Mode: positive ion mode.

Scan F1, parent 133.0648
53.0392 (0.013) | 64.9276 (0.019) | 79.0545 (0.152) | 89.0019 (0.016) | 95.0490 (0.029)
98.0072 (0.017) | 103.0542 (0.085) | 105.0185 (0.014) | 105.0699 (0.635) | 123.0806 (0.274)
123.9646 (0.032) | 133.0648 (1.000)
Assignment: Ion formula C9H9O+; adduct and structure open. tR 6.3 min.
Fragment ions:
- 133.0648: C9H9O+ precursor
- 105.0699: C8H9+
- 103.0542: C8H7+
- 95.0490: C6H7O+
- 79.0545: C6H7+

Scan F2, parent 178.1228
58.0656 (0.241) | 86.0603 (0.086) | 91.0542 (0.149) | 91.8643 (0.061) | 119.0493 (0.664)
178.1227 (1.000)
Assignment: Ion formula C11H16NO+; adduct and structure open. tR 3.3 min.
Possible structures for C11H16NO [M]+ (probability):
- (3-formylphenyl)methyl-trimethylazanium, C[N+](C)(C)Cc1cccc(C=O)c1 0.34
- (2-formylphenyl)methyl-trimethylazanium, C[N+](C)(C)Cc1ccccc1C=O 0.27
- trimethyl(phenacyl)azanium, C[N+](C)(C)CC(=O)c1ccccc1 0.16
- (4-formylphenyl)methyl-trimethylazanium, C[N+](C)(C)Cc1ccc(C=O)cc1 0.04
- not listed 0.19
Fragment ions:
- 178.1227: C11H16NO+ precursor
- 119.0493: C8H7O+
- 91.0542: C7H7+
- 86.0603: C4H8NO+
- 58.0656: C3H8N+

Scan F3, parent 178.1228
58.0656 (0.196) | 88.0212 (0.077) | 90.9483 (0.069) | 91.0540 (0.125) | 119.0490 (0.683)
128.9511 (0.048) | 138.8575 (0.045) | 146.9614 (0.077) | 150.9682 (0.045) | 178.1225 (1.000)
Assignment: Ion formula C11H16NO+; adduct and structure open. tR 7.8 min.
Possible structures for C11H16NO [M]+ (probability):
- (3-formylphenyl)methyl-trimethylazanium, C[N+](C)(C)Cc1cccc(C=O)c1 0.34
- (2-formylphenyl)methyl-trimethylazanium, C[N+](C)(C)Cc1ccccc1C=O 0.27
- trimethyl(phenacyl)azanium, C[N+](C)(C)CC(=O)c1ccccc1 0.16
- (4-formylphenyl)methyl-trimethylazanium, C[N+](C)(C)Cc1ccc(C=O)cc1 0.04
- not listed 0.19
Fragment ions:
- 178.1225: C11H16NO+ precursor
- 119.0490: C8H7O+
- 91.0540: C7H7+
- 58.0656: C3H8N+

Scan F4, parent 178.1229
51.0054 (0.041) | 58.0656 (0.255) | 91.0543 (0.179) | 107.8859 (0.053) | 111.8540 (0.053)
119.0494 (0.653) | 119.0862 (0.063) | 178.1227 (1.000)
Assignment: Ion formula C11H16NO+; adduct and structure open. tR 3.6 min.
Possible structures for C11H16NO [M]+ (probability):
- (3-formylphenyl)methyl-trimethylazanium, C[N+](C)(C)Cc1cccc(C=O)c1 0.34
- (2-formylphenyl)methyl-trimethylazanium, C[N+](C)(C)Cc1ccccc1C=O 0.27
- trimethyl(phenacyl)azanium, C[N+](C)(C)CC(=O)c1ccccc1 0.16
- (4-formylphenyl)methyl-trimethylazanium, C[N+](C)(C)Cc1ccc(C=O)cc1 0.04
- not listed 0.19
Fragment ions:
- 178.1227: C11H16NO+ precursor
- 119.0862: C9H11+
- 119.0494: C8H7O+
- 91.0543: C7H7+
- 58.0656: C3H8N+

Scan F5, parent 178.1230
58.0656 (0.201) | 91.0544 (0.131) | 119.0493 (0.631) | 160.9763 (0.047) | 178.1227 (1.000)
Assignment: Ion formula C11H16NO+; adduct and structure open. tR 4.8 min.
Possible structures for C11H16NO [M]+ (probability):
- (3-formylphenyl)methyl-trimethylazanium, C[N+](C)(C)Cc1cccc(C=O)c1 0.34
- (2-formylphenyl)methyl-trimethylazanium, C[N+](C)(C)Cc1ccccc1C=O 0.27
- trimethyl(phenacyl)azanium, C[N+](C)(C)CC(=O)c1ccccc1 0.16
- (4-formylphenyl)methyl-trimethylazanium, C[N+](C)(C)Cc1ccc(C=O)cc1 0.04
- not listed 0.19
Fragment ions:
- 178.1227: C11H16NO+ precursor
- 119.0493: C8H7O+
- 91.0544: C7H7+
- 58.0656: C3H8N+

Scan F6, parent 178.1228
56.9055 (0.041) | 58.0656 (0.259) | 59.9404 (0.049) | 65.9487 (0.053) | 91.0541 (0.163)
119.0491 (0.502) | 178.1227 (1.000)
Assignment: Ion formula C11H16NO+; adduct and structure open. tR 2.5 min.
Possible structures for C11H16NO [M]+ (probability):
- (3-formylphenyl)methyl-trimethylazanium, C[N+](C)(C)Cc1cccc(C=O)c1 0.34
- (2-formylphenyl)methyl-trimethylazanium, C[N+](C)(C)Cc1ccccc1C=O 0.27
- trimethyl(phenacyl)azanium, C[N+](C)(C)CC(=O)c1ccccc1 0.16
- (4-formylphenyl)methyl-trimethylazanium, C[N+](C)(C)Cc1ccc(C=O)cc1 0.04
- not listed 0.19
Fragment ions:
- 178.1227: C11H16NO+ precursor
- 119.0491: C8H7O+
- 91.0541: C7H7+
- 58.0656: C3H8N+

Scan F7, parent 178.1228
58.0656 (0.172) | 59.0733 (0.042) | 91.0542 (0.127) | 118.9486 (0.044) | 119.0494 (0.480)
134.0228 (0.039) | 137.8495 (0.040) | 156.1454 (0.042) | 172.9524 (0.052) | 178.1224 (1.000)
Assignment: Ion formula C11H16NO+; adduct and structure open. tR 2.1 min.
Possible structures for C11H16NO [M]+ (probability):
- (3-formylphenyl)methyl-trimethylazanium, C[N+](C)(C)Cc1cccc(C=O)c1 0.34
- (2-formylphenyl)methyl-trimethylazanium, C[N+](C)(C)Cc1ccccc1C=O 0.27
- trimethyl(phenacyl)azanium, C[N+](C)(C)CC(=O)c1ccccc1 0.16
- (4-formylphenyl)methyl-trimethylazanium, C[N+](C)(C)Cc1ccc(C=O)cc1 0.04
- not listed 0.19
Fragment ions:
- 178.1224: C11H16NO+ precursor
- 119.0494: C8H7O+
- 91.0542: C7H7+
- 58.0656: C3H8N+

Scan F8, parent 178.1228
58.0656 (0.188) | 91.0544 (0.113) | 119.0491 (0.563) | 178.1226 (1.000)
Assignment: Ion formula C11H16NO+; adduct and structure open. Likely class: Benzene and substituted derivatives. tR 7.0 min.
Possible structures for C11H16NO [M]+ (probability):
- (3-formylphenyl)methyl-trimethylazanium, C[N+](C)(C)Cc1cccc(C=O)c1 0.34
- (2-formylphenyl)methyl-trimethylazanium, C[N+](C)(C)Cc1ccccc1C=O 0.27
- trimethyl(phenacyl)azanium, C[N+](C)(C)CC(=O)c1ccccc1 0.16
- (4-formylphenyl)methyl-trimethylazanium, C[N+](C)(C)Cc1ccc(C=O)cc1 0.04
- not listed 0.19
Fragment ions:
- 178.1226: C11H16NO+ precursor
- 119.0491: C8H7O+
- 91.0544: C7H7+
- 58.0656: C3H8N+

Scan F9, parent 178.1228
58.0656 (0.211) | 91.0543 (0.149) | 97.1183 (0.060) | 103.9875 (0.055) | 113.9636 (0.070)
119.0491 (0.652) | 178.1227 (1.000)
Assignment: Ion formula C11H16NO+; adduct and structure open. tR 7.4 min.
Possible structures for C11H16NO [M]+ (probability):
- (3-formylphenyl)methyl-trimethylazanium, C[N+](C)(C)Cc1cccc(C=O)c1 0.34
- (2-formylphenyl)methyl-trimethylazanium, C[N+](C)(C)Cc1ccccc1C=O 0.27
- trimethyl(phenacyl)azanium, C[N+](C)(C)CC(=O)c1ccccc1 0.16
- (4-formylphenyl)methyl-trimethylazanium, C[N+](C)(C)Cc1ccc(C=O)cc1 0.04
- not listed 0.19
Fragment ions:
- 178.1227: C11H16NO+ precursor
- 119.0491: C8H7O+
- 91.0543: C7H7+
- 58.0656: C3H8N+

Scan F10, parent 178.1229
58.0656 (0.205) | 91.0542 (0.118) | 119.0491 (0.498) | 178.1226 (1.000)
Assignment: Ion formula C11H16NO+; adduct and structure open. tR 5.1 min.
Possible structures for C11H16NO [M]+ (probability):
- (3-formylphenyl)methyl-trimethylazanium, C[N+](C)(C)Cc1cccc(C=O)c1 0.34
- (2-formylphenyl)methyl-trimethylazanium, C[N+](C)(C)Cc1ccccc1C=O 0.27
- trimethyl(phenacyl)azanium, C[N+](C)(C)CC(=O)c1ccccc1 0.16
- (4-formylphenyl)methyl-trimethylazanium, C[N+](C)(C)Cc1ccc(C=O)cc1 0.04
- not listed 0.19
Fragment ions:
- 178.1226: C11H16NO+ precursor
- 119.0491: C8H7O+
- 91.0542: C7H7+
- 58.0656: C3H8N+

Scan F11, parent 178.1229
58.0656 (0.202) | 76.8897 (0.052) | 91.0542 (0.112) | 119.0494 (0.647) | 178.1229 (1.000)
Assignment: Ion formula C11H16NO+; adduct and structure open. tR 6.7 min.
Possible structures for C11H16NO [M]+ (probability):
- (3-formylphenyl)methyl-trimethylazanium, C[N+](C)(C)Cc1cccc(C=O)c1 0.34
- (2-formylphenyl)methyl-trimethylazanium, C[N+](C)(C)Cc1ccccc1C=O 0.27
- trimethyl(phenacyl)azanium, C[N+](C)(C)CC(=O)c1ccccc1 0.16
- (4-formylphenyl)methyl-trimethylazanium, C[N+](C)(C)Cc1ccc(C=O)cc1 0.04
- not listed 0.19
Fragment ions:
- 178.1229: C11H16NO+ precursor
- 119.0494: C8H7O+
- 91.0542: C7H7+
- 58.0656: C3H8N+

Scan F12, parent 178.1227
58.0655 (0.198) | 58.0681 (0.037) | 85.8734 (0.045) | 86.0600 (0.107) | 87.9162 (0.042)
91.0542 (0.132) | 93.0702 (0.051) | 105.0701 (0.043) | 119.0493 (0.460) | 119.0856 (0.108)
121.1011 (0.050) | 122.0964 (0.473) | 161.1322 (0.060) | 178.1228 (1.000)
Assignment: C11H16NO+; most likely C11H15NO as [M+H]+. No structure assigned. Likely class: Benzene and substituted derivatives. tR 2.9 min.
Possible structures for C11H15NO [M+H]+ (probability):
- 4-methyl-N-propylbenzamide, CCCNC(=O)c1ccc(C)cc1 0.10
- 3-methyl-N-propylbenzamide, CCCNC(=O)c1cccc(C)c1 0.07
- 2-methyl-N-propylbenzamide, CCCNC(=O)c1ccccc1C 0.04
- not listed 0.79
Fragment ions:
- 178.1228: C11H16NO+ precursor
- 122.0964: C8H12N+
- 121.1011: C9H13+
- 119.0856: C9H11+
- 119.0493: C8H7O+
- 105.0701: C8H9+
- 93.0702: C7H9+
- 91.0542: C7H7+
- 86.0600: C4H8NO+
- 58.0655: C3H8N+

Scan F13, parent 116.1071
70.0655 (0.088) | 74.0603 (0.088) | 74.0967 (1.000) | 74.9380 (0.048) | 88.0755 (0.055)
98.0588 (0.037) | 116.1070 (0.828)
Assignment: Ion formula C6H14NO+; adduct and structure open. tR 8.5 min.
Fragment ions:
- 116.1070: C6H14NO+ precursor
- 88.0755: C4H10NO+
- 74.0967: C4H12N+
- 74.0603: C3H8NO+
- 70.0655: C4H8N+

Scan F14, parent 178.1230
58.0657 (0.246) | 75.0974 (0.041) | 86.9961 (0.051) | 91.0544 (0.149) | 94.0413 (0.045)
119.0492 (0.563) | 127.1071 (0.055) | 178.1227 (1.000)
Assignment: Ion formula C11H16NO+; adduct and structure open. tR 5.9 min.
Possible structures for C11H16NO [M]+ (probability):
- (3-formylphenyl)methyl-trimethylazanium, C[N+](C)(C)Cc1cccc(C=O)c1 0.34
- (2-formylphenyl)methyl-trimethylazanium, C[N+](C)(C)Cc1ccccc1C=O 0.27
- trimethyl(phenacyl)azanium, C[N+](C)(C)CC(=O)c1ccccc1 0.16
- (4-formylphenyl)methyl-trimethylazanium, C[N+](C)(C)Cc1ccc(C=O)cc1 0.04
- not listed 0.19
Fragment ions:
- 178.1227: C11H16NO+ precursor
- 119.0492: C8H7O+
- 91.0544: C7H7+
- 58.0657: C3H8N+

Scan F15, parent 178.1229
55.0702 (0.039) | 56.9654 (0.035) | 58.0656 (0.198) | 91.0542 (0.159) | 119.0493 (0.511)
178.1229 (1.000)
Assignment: Ion formula C11H16NO+; adduct and structure open. tR 4.0 min.
Possible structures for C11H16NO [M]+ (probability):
- (3-formylphenyl)methyl-trimethylazanium, C[N+](C)(C)Cc1cccc(C=O)c1 0.34
- (2-formylphenyl)methyl-trimethylazanium, C[N+](C)(C)Cc1ccccc1C=O 0.27
- trimethyl(phenacyl)azanium, C[N+](C)(C)CC(=O)c1ccccc1 0.16
- (4-formylphenyl)methyl-trimethylazanium, C[N+](C)(C)Cc1ccc(C=O)cc1 0.04
- not listed 0.19
Fragment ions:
- 178.1229: C11H16NO+ precursor
- 119.0493: C8H7O+
- 91.0542: C7H7+
- 58.0656: C3H8N+

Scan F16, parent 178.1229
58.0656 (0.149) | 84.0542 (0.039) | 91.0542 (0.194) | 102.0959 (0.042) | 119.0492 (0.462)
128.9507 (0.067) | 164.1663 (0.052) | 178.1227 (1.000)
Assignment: Ion formula C11H16NO+; adduct and structure open. tR 6.3 min.
Possible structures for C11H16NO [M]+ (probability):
- (3-formylphenyl)methyl-trimethylazanium, C[N+](C)(C)Cc1cccc(C=O)c1 0.34
- (2-formylphenyl)methyl-trimethylazanium, C[N+](C)(C)Cc1ccccc1C=O 0.27
- trimethyl(phenacyl)azanium, C[N+](C)(C)CC(=O)c1ccccc1 0.16
- (4-formylphenyl)methyl-trimethylazanium, C[N+](C)(C)Cc1ccc(C=O)cc1 0.04
- not listed 0.19
Fragment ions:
- 178.1227: C11H16NO+ precursor
- 119.0492: C8H7O+
- 91.0542: C7H7+
- 58.0656: C3H8N+

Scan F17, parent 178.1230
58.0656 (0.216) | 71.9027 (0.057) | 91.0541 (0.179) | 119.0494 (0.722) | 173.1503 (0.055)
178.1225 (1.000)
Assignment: Ion formula C11H16NO+; adduct and structure open. tR 4.4 min.
Possible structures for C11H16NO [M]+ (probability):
- (3-formylphenyl)methyl-trimethylazanium, C[N+](C)(C)Cc1cccc(C=O)c1 0.34
- (2-formylphenyl)methyl-trimethylazanium, C[N+](C)(C)Cc1ccccc1C=O 0.27
- trimethyl(phenacyl)azanium, C[N+](C)(C)CC(=O)c1ccccc1 0.16
- (4-formylphenyl)methyl-trimethylazanium, C[N+](C)(C)Cc1ccc(C=O)cc1 0.04
- not listed 0.19
Fragment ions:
- 178.1225: C11H16NO+ precursor
- 119.0494: C8H7O+
- 91.0541: C7H7+
- 58.0656: C3H8N+

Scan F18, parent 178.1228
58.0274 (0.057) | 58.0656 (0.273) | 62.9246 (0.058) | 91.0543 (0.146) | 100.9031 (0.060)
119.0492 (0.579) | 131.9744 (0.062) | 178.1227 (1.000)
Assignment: Ion formula C11H16NO+; adduct and structure open. tR 8.2 min.
Possible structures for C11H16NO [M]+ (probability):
- (3-formylphenyl)methyl-trimethylazanium, C[N+](C)(C)Cc1cccc(C=O)c1 0.34
- (2-formylphenyl)methyl-trimethylazanium, C[N+](C)(C)Cc1ccccc1C=O 0.27
- trimethyl(phenacyl)azanium, C[N+](C)(C)CC(=O)c1ccccc1 0.16
- (4-formylphenyl)methyl-trimethylazanium, C[N+](C)(C)Cc1ccc(C=O)cc1 0.04
- not listed 0.19
Fragment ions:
- 178.1227: C11H16NO+ precursor
- 119.0492: C8H7O+
- 91.0543: C7H7+
- 58.0656: C3H8N+

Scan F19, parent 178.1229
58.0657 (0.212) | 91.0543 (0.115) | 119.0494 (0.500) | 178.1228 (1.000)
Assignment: Ion formula C11H16NO+; adduct and structure open. tR 5.5 min.
Possible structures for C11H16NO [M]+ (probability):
- (3-formylphenyl)methyl-trimethylazanium, C[N+](C)(C)Cc1cccc(C=O)c1 0.34
- (2-formylphenyl)methyl-trimethylazanium, C[N+](C)(C)Cc1ccccc1C=O 0.27
- trimethyl(phenacyl)azanium, C[N+](C)(C)CC(=O)c1ccccc1 0.16
- (4-formylphenyl)methyl-trimethylazanium, C[N+](C)(C)Cc1ccc(C=O)cc1 0.04
- not listed 0.19
Fragment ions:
- 178.1228: C11H16NO+ precursor
- 119.0494: C8H7O+
- 91.0543: C7H7+
- 58.0657: C3H8N+

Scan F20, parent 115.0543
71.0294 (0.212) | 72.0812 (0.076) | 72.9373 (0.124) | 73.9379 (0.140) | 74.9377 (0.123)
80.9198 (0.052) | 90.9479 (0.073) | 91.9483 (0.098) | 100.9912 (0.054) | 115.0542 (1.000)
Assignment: Unassigned. tR 7.4 min.

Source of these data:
MS platform: Q Exactive
Method: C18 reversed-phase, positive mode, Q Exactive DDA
Run type: blank
Dataset: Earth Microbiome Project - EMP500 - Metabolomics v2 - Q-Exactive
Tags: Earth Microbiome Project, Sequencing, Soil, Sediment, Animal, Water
